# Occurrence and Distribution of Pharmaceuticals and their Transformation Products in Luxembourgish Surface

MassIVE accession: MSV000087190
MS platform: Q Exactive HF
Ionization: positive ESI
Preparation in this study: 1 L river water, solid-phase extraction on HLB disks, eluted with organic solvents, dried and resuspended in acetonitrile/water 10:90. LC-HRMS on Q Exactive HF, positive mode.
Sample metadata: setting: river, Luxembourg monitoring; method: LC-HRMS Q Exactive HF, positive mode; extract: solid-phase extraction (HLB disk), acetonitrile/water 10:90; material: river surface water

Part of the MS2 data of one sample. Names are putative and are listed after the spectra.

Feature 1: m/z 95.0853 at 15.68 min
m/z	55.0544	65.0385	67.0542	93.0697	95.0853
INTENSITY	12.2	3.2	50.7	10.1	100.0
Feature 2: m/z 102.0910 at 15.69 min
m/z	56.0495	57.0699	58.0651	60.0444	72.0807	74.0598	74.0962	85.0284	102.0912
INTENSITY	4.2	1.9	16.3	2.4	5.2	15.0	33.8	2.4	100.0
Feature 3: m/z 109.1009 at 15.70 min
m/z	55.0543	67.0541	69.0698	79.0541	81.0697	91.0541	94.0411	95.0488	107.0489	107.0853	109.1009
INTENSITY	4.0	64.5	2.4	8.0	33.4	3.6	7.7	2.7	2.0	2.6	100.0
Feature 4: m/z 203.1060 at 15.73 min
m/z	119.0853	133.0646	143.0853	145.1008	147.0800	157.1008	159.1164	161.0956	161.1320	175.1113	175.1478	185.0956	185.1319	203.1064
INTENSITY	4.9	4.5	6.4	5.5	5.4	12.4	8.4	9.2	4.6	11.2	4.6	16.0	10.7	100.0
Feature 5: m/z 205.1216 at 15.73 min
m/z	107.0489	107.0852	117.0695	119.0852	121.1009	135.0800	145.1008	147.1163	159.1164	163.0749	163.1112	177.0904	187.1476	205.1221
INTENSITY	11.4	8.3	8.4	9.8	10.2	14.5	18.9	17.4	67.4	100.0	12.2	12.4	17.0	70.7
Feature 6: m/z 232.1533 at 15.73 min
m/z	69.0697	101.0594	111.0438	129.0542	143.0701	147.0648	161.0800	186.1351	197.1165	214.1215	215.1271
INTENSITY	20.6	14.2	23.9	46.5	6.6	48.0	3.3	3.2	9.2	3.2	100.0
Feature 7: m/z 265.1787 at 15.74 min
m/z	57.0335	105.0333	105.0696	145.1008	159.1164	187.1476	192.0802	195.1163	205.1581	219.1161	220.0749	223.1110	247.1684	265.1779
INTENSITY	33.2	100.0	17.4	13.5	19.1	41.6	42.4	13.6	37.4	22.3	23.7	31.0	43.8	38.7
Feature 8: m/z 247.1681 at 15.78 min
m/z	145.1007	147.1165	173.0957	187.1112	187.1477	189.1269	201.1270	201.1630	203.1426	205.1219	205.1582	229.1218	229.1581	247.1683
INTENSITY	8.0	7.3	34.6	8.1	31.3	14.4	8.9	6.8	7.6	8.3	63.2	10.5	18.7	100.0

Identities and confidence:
1 (95.0853): Peaks explained: 67.0542 C5H7+, 65.0385 C5H5+, 55.0544 C4H7+. The ion is C7H11+. Estimated probability 1.00.
2 (102.0910): The ion is C5H12NO+. Estimated probability 1.00.
3 (109.1009): The ion is C8H13+. Estimated probability 1.00.
4 (203.1060): Main product ions: 185.0956 C13H13O+, 175.1113 C12H15O+, 161.0956 C11H13O+, 157.1008 C12H13+. The ion is C13H15O2+. Estimated probability 0.98.
5 (205.1216): The ion is C13H17O2+. Estimated probability 1.00.
6 (232.1533): The ion is C11H22NO4+. Estimated probability 0.99.
7 (265.1787): Fragment formulas: 247.1684 C16H23O2+, 205.1581 C14H21O+, 187.1476 C14H19+, 159.1164 C12H15+, 105.0333 C7H5O+, 57.0335 C3H5O+. The ion is C16H25O3+. Estimated probability 0.94.
8 (247.1681): The ion is C16H23O2+.
